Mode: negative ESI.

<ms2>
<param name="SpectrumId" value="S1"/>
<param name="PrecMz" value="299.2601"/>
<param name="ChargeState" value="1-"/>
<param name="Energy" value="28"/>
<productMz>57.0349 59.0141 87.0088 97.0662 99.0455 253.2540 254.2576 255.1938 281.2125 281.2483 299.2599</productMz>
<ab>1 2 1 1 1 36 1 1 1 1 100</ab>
<ann>"" "C2H3O2-" "" "" "" "C17H33O- loss of CH2O2" "" "" "" "" "precursor"</ann>
</ms2>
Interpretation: The ion is C18H35O3-. Class: Fatty Acyls. (p = 1.00). Eluted at 411 s.

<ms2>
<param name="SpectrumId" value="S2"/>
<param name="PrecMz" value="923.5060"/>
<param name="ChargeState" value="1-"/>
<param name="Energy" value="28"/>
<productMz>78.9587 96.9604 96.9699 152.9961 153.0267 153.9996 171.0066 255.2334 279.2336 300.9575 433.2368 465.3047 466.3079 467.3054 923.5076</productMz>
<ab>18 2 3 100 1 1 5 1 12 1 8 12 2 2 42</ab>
<ann>"O3P-" "" "" "C3H6O5P-" "" "" "C3H8O6P-" "" "C18H31O2-" "" "C21H38O7P-" "" "" "" "precursor"</ann>
</ms2>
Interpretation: [M-H]- of C45H82O15P2: DLCL 36:4, CCCCCC=CC=CCCCCCCCCC(=O)OCC(O)COP(=O)(O)OCC(O)COP(=O)(O)OCC(O)COC(=O)CCCCCCCCC=CC=CCCCCC, or an isomer much like it. Class: Glycerophospholipids. (p = 0.97). Eluted at 429 s.
Ranked candidates for C45H82O15P2 [M-H]-: DLCL 36:4, CCCCCC=CC=CCCCCCCCCC(=O)OCC(O)COP(=O)(O)OCC(O)COP(=O)(O)OCC(O)COC(=O)CCCCCCCCC=CC=CCCCCC, p=41%; other, p=59%

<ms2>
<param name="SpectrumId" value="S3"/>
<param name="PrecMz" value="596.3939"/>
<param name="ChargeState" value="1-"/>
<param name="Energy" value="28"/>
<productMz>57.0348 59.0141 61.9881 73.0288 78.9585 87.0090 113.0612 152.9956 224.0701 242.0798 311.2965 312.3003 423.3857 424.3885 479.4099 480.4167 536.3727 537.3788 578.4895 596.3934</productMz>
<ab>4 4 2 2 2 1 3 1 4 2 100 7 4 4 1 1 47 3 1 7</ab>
<ann>"" "" "" "" "" "" "" "" "C7H15NO5P-" "" "C20H39O2-" "" "C27H51O3-" "" "" "" "C27H55NO7P- loss of C2H4O2" "" "" "precursor"</ann>
</ms2>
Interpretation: [M+HCOO]- of LPC 20:0, C28H58NO7P (rule-based lipid annotation). Eluted at 415 s.

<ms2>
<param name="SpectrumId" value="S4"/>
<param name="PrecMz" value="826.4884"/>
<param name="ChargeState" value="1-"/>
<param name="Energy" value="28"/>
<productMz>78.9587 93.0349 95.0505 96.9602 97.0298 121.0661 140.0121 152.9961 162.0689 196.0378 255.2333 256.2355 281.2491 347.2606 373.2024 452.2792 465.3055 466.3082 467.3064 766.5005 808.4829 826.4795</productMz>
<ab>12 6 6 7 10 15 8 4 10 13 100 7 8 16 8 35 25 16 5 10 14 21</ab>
<ann>"O3P-" "C6H5O-" "C6H7O-" "" "C5H5O2-" "C8H9O-" "C2H7NO4P-" "C3H6O5P-" "" "C5H11NO5P-" "C16H31O2-" "" "C18H33O2-" "C22H35O3-" "C22H29O5-" "C21H43NO7P-" "" "C26H45NO4P-" "" "" "" "precursor"</ann>
</ms2>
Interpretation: The ion is C43H73NO12P-. (p = 0.98). Eluted at 430 s.

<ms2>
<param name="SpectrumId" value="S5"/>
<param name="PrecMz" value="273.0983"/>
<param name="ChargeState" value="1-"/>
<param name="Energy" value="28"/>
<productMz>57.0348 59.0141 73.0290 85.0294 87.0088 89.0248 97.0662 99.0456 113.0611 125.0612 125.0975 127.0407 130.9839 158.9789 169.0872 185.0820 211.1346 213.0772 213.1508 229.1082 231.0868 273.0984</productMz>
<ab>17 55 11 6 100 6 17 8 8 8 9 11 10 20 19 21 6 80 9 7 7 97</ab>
<ann>"C3H5O-" "C2H3O2-" "C3H5O2-" "C4H5O2-" "C3H3O3-" "C3H5O3-" "C6H9O-" "C5H7O2-" "C6H9O2-" "C7H9O2-" "C8H13O-" "C6H7O3-" "" "" "C9H13O3-" "C9H13O4- loss of C3H4O3" "" "C10H13O5- loss of C2H4O2" "" "C11H17O5- loss of CO2" "C10H15O6- loss of C2H2O" "precursor"</ann>
</ms2>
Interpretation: The ion is C12H17O7-. (p = 0.99). Eluted at 426 s.

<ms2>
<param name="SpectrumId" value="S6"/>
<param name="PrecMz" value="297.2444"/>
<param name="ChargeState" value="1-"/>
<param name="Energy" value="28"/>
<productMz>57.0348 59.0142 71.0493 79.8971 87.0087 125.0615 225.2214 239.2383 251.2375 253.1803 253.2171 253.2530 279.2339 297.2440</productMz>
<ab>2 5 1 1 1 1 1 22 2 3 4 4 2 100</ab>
<ann>"C3H5O-" "C2H3O2-" "" "" "C3H3O3-" "C7H9O2-" "" "C16H31O- loss of C2H2O2" "C17H31O- loss of CH2O2" "" "C16H29O2- loss of C2H4O" "" "C18H31O2- loss of H2O" "precursor"</ann>
</ms2>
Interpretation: The ion is C18H33O3-. (p = 0.99). Eluted at 419 s.

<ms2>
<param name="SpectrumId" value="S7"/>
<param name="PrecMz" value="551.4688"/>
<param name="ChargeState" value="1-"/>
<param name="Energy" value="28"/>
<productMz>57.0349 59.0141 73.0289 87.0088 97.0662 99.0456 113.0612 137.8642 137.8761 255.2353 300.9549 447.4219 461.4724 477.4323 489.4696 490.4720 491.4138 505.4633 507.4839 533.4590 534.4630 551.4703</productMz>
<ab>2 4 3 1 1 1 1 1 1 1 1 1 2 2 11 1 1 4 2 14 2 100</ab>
<ann>"C3H5O-" "C2H3O2-" "C3H5O2-" "C3H3O3-" "C6H9O-" "C5H7O2-" "C6H9O2-" "" "" "" "" "C30H55O2-" "C32H61O- loss of C2H2O4" "C31H57O3- loss of C3H6O2" "C33H61O2- loss of CH2O3" "" "" "C33H61O3- loss of CH2O2" "" "C34H61O4- loss of H2O" "" "precursor"</ann>
</ms2>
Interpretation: The ion is C34H63O5-. (p = 0.99). Eluted at 421 s.

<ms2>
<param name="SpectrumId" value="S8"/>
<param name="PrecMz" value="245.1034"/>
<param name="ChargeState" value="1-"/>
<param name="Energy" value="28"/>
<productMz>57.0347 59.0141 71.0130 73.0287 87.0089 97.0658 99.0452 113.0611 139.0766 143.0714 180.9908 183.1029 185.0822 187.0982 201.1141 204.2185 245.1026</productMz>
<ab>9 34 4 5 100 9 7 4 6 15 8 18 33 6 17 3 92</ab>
<ann>"C3H5O-" "C2H3O2-" "" "C3H5O2-" "C3H3O3-" "C6H9O-" "C5H7O2-" "C6H9O2-" "C8H11O2-" "C7H11O3-" "" "C10H15O3- loss of CH2O3" "C9H13O4- loss of C2H4O2" "C9H15O4- loss of C2H2O2" "C10H17O4- loss of CO2" "" "precursor"</ann>
</ms2>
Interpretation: The ion is C11H17O6-. (p = 1.00). Eluted at 412 s.

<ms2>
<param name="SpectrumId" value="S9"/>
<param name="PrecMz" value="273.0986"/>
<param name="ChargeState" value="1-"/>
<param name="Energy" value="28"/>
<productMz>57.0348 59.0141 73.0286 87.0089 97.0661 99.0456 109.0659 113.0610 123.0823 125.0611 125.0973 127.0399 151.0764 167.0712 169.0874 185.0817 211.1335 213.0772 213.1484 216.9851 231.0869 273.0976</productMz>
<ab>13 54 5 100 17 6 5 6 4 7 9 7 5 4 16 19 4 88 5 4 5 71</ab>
<ann>"C3H5O-" "C2H3O2-" "C3H5O2-" "C3H3O3-" "C6H9O-" "C5H7O2-" "C7H9O-" "C6H9O2-" "" "C7H9O2-" "C8H13O-" "C6H7O3-" "C9H11O2-" "" "C9H13O3-" "C9H13O4- loss of C3H4O3" "" "C10H13O5- loss of C2H4O2" "" "" "C10H15O6- loss of C2H2O" "precursor"</ann>
</ms2>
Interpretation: The ion is C12H17O7-. (p = 0.99). Eluted at 414 s.

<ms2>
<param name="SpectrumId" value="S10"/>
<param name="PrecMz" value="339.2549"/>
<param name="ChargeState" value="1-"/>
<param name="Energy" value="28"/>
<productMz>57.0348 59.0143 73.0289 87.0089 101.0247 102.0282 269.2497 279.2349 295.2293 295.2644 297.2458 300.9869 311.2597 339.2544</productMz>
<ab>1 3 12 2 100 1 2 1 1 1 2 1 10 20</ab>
<ann>"" "" "C3H5O2-" "" "C4H5O3-" "" "" "" "" "" "" "" "C19H35O3- loss of CO" "precursor"</ann>
</ms2>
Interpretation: C20H35O4-; most likely C20H36O4 as [M-H]-. No structure assigned. (p = 0.90). Eluted at 416 s.

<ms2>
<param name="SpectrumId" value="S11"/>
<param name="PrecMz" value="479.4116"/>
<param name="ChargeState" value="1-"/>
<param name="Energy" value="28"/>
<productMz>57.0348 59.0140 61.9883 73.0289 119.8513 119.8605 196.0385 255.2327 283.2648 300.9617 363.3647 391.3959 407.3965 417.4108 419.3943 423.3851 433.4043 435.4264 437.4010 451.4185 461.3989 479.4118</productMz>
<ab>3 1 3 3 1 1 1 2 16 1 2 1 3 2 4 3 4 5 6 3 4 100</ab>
<ann>"C3H5O-" "C2H3O2-" "" "C3H5O2-" "" "" "" "C16H31O2-" "C18H35O2-" "" "C25H47O-" "C27H51O- loss of C3H4O3" "" "C29H53O- loss of CH2O3" "" "C27H51O3- loss of C3H4O" "C29H53O2- loss of CH2O2" "" "C28H53O3- loss of C2H2O" "" "C30H53O3- loss of H2O" "precursor"</ann>
</ms2>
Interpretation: The ion is C30H55O4-. (p = 1.00). Eluted at 413 s.

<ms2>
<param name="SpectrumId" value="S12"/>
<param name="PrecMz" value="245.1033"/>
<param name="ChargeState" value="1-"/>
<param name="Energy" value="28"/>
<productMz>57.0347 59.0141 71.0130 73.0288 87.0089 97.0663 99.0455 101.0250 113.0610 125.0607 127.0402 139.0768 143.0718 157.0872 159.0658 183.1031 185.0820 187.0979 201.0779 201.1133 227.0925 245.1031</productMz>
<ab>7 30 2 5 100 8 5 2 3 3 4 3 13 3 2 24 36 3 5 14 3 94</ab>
<ann>"C3H5O-" "C2H3O2-" "" "C3H5O2-" "C3H3O3-" "C6H9O-" "C5H7O2-" "" "" "" "" "" "C7H11O3-" "" "" "C10H15O3- loss of CH2O3" "C9H13O4- loss of C2H4O2" "" "C9H13O5- loss of C2H4O" "C10H17O4- loss of CO2" "" "precursor"</ann>
</ms2>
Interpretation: The ion is C11H17O6-. (p = 1.00). Eluted at 426 s.

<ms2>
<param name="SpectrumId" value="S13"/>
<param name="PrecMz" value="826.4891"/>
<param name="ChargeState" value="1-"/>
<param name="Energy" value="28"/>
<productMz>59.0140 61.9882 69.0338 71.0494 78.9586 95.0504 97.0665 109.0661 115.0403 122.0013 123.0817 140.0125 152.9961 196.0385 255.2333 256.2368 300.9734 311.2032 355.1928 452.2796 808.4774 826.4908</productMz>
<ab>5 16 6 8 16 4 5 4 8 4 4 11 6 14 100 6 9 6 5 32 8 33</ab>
<ann>"" "" "" "" "" "" "" "" "" "" "" "C2H7NO4P-" "" "C5H11NO5P-" "C16H31O2-" "" "" "C21H27O2-" "" "" "C43H71NO11P- loss of H2O" "precursor"</ann>
</ms2>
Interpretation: Level 3: C43H74NO12P | [M-H]- | PE 38:6;O4 or isomer. Belongs to phosphatidylethanolamine. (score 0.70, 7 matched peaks). Eluted at 411 s.

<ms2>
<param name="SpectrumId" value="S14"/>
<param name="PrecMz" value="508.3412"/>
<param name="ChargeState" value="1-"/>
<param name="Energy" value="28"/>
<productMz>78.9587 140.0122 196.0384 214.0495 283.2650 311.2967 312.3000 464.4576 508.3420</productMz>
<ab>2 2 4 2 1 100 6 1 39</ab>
<ann>"" "" "" "" "" "C20H39O2-" "" "" "precursor"</ann>
</ms2>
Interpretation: LPE 20:0, C25H52NO7P, [M-H]-; lysophosphatidylethanolamine by its class-specific fragments. Eluted at 421 s.

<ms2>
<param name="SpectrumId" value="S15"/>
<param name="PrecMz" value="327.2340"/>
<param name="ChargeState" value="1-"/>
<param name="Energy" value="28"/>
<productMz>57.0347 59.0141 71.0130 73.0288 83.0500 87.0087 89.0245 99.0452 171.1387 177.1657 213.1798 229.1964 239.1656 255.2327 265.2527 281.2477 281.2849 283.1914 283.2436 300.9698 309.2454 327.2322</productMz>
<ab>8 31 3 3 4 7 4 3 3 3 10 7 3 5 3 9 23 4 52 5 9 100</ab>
<ann>"C3H5O-" "C2H3O2-" "C3H3O2-" "C3H5O2-" "C5H7O-" "" "" "C5H7O2-" "C10H19O2-" "C13H21-" "" "C17H25- loss of C5H6O2" "" "" "" "" "" "" "C21H31- loss of CO2" "" "" "precursor"</ann>
</ms2>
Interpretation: The ion is C22H31O2-. Class: Fatty Acyls. Possibly formed in the source. (p = 0.99). Eluted at 417 s.

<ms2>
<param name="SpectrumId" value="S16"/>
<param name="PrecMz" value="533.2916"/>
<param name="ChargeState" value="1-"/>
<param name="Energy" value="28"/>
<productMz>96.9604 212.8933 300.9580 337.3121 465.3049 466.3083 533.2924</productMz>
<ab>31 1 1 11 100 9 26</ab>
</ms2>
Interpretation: No annotation. Eluted at 428 s.

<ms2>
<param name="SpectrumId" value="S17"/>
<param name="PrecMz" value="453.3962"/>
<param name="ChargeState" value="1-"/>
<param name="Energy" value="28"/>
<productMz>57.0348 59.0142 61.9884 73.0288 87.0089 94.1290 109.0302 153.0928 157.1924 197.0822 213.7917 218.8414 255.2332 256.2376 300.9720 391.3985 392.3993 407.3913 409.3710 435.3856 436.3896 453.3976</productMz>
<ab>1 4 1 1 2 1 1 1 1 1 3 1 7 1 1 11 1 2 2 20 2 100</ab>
<ann>"C3H5O-" "C2H3O2-" "" "C3H5O2-" "C3H3O3-" "" "" "C9H13O2-" "" "" "" "" "C16H31O2-" "" "" "" "" "C27H51O2- loss of CH2O2" "C26H49O3- loss of C2H4O" "C28H51O3- loss of H2O" "" "precursor"</ann>
</ms2>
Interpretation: The ion is C28H53O4-. (p = 1.00). Eluted at 414 s.

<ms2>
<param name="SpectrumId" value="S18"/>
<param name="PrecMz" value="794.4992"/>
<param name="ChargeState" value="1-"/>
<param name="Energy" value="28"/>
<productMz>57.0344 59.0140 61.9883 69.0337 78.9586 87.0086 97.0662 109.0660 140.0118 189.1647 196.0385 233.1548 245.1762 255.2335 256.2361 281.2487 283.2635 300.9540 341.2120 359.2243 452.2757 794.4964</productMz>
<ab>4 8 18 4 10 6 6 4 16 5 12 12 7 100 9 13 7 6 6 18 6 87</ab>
<ann>"C3H5O-" "C2H3O2-" "" "" "O3P-" "C3H3O3-" "C6H9O-" "" "C2H7NO4P-" "C14H21-" "C5H11NO5P-" "C15H21O2-" "C13H25O4-" "C16H31O2-" "" "C18H33O2-" "" "" "C22H29O3-" "C22H31O4-" "" "precursor"</ann>
</ms2>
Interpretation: The ion is C43H73NO10P-. Class: Glycerophospholipids. (p = 0.97). Eluted at 417 s.

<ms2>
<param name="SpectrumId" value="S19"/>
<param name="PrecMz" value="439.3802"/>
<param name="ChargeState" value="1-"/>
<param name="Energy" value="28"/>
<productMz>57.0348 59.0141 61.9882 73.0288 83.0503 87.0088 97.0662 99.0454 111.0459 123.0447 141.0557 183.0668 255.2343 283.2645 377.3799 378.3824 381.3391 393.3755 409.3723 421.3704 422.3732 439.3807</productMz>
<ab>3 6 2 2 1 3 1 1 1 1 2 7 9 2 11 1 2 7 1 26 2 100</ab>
<ann>"C3H5O-" "C2H3O2-" "" "C3H5O2-" "C5H7O-" "C3H3O3-" "C6H9O-" "C5H7O2-" "" "C7H7O2-" "C7H9O3-" "" "C16H31O2-" "C18H35O2-" "C26H49O- loss of CH2O3" "" "C24H45O3- loss of C3H6O" "C26H49O2- loss of CH2O2" "" "C27H49O3- loss of H2O" "" "precursor"</ann>
</ms2>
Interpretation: The ion is C27H51O4-. (p = 0.99). Eluted at 416 s.

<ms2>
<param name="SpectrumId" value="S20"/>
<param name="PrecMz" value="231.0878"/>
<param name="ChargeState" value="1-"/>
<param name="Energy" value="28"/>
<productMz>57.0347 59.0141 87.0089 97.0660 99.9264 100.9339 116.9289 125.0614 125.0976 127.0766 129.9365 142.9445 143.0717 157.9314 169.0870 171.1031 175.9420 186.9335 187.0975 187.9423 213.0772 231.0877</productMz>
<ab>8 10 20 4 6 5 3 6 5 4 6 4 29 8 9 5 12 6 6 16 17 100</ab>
<ann>"C3H5O-" "C2H3O2-" "C3H3O3-" "C6H9O-" "" "" "" "C7H9O2-" "C8H13O-" "C7H11O2-" "" "" "C7H11O3- loss of C3H4O3" "" "C9H13O3- loss of CH2O3" "" "" "" "C9H15O4- loss of CO2" "" "C10H13O5- loss of H2O" "precursor"</ann>
</ms2>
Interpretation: The ion is C10H15O6-. (p = 0.99). Eluted at 414 s.

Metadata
Organism: Mus musculus
Instrument: Thermo Q Exactive HF hybrid Orbitrap
Study design: Lipidomics of liver from wild-type and Cyp2c44 knockout mice on standard chow, testing whether loss of the epoxygenase changes hepatic lipid and fatty acid levels. Liver homogenates were analysed in positive and negative ionisation modes.
Medium: standard chow diet
Material: liver
Project: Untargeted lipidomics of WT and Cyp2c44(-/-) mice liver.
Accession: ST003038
